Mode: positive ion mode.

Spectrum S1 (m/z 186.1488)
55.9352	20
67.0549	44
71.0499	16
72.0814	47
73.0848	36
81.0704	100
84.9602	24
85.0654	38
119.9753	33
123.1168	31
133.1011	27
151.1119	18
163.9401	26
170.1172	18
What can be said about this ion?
Composition C10H20NO2+; not identified further. (p = 1.00). Retention 189 s.
Peaks:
- 170.1172 C9H16NO2+ (loss of CH4)
- 151.1119 C10H15O+ (loss of H2O + NH3)
- 133.1011 C10H13+ (loss of 2 H2O + NH3)
- 123.1168 C9H15+ (loss of CH5NO2)
- 85.0654 C5H9O+ (loss of C5H11NO)
- 81.0704 C6H9+ (loss of C4H11NO2)
- 71.0499 C4H7O+ (loss of C6H13NO)
- 67.0549 C5H7+ (loss of C5H13NO2)

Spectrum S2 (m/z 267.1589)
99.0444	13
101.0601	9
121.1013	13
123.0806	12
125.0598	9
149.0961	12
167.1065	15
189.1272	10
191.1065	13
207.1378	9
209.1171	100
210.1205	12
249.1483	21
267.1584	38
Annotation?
Composition C15H23O4+; not identified further. (p = 1.00). Retention 178 s.
Peaks:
- 267.1584 precursor
- 249.1483 C15H21O3+ (loss of H2O)
- 209.1171 C12H17O3+ (loss of C3H6O)
- 207.1378 C13H19O2+ (loss of C2H4O2)
- 191.1065 C12H15O2+ (loss of C3H8O2)
- 189.1272 C13H17O+ (loss of C2H6O3)
- 167.1065 C10H15O2+ (loss of C5H8O2)
- 149.0961 C10H13O+ (loss of C5H10O3)
- 125.0598 C7H9O2+ (loss of C8H14O2)
- 123.0806 C8H11O+ (loss of C7H12O3)
- 121.1013 C9H13+ (loss of C6H10O4)
- 101.0601 C5H9O2+ (loss of C10H14O2)
- 99.0444 C5H7O2+ (loss of C10H16O2)

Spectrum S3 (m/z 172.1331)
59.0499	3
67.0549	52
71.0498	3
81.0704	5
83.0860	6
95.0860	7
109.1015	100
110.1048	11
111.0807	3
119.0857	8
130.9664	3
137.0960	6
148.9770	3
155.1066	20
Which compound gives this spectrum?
Composition C9H18NO2+; not identified further. May be an in-source fragment. (p = 1.00). Retention 164 s.
Peaks:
- 155.1066 C9H15O2+ (loss of NH3)
- 137.0960 C9H13O+ (loss of H2O + NH3)
- 119.0857 C9H11+ (loss of 2 H2O + NH3)
- 109.1015 C8H13+ (loss of CH5NO2)
- 95.0860 C7H11+ (loss of C2H7NO2)
- 83.0860 C6H11+ (loss of C3H7NO2)
- 81.0704 C6H9+ (loss of C3H9NO2)
- 67.0549 C5H7+ (loss of C4H11NO2)

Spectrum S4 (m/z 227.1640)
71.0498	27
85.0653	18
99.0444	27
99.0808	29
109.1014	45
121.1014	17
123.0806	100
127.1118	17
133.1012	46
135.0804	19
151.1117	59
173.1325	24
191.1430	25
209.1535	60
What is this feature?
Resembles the [M+H]+ spectrum of 7-methylidene-10-oxo-4-propan-2-ylundec-5-enoic acid (C=C(C=CC(CCC(=O)O)C(C)C)CCC(C)=O, m/z 253.1798); the precursor differs by -C2H2. 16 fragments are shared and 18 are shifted. So [M+H]+ of C13H22O3. The scaffold is a hypothesis. Retention 161 s.
Peaks:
- 209.1535 C13H21O2+ (loss of H2O)
- 191.1430 C13H19O+ (loss of 2 H2O)
- 173.1325 C13H17+ (loss of 3 H2O)
- 151.1117 C10H15O+ (loss of C3H8O2)
- 133.1012 C10H13+ (loss of C3H10O3)
- 127.1118 C8H15O+ (loss of C5H8O2)
- 123.0806 C8H11O+ (loss of C5H12O2)
- 121.1014 C9H13+ (loss of C4H10O3)
- 109.1014 C8H13+ (loss of C5H10O3)
- 99.0444 C5H7O2+ (loss of C8H16O)
- 85.0653 C5H9O+ (loss of C8H14O2)
- 71.0498 C4H7O+ (loss of C9H16O2)

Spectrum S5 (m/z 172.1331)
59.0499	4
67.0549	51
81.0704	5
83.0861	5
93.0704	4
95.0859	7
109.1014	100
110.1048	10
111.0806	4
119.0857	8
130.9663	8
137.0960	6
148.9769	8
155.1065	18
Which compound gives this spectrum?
Ion C9H18NO2+, likely [M+NH4]+ of C9H14O2; structure open. (p = 0.95). Retention 177 s.
Peaks:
- 155.1065 C9H15O2+ (loss of NH3)
- 137.0960 C9H13O+ (loss of H2O + NH3)
- 119.0857 C9H11+ (loss of 2 H2O + NH3)
- 111.0806 C7H11O+ (loss of C2H7NO)
- 109.1014 C8H13+ (loss of CH5NO2)
- 95.0859 C7H11+ (loss of C2H7NO2)
- 83.0861 C6H11+ (loss of C3H7NO2)
- 81.0704 C6H9+ (loss of C3H9NO2)
- 67.0549 C5H7+ (loss of C4H11NO2)

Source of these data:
Organism listed for the study: Homo sapiens
Acquired on: Q Exactive
Study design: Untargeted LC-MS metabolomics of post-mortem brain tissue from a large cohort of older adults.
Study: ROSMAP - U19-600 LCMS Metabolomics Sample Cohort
Tags: brain
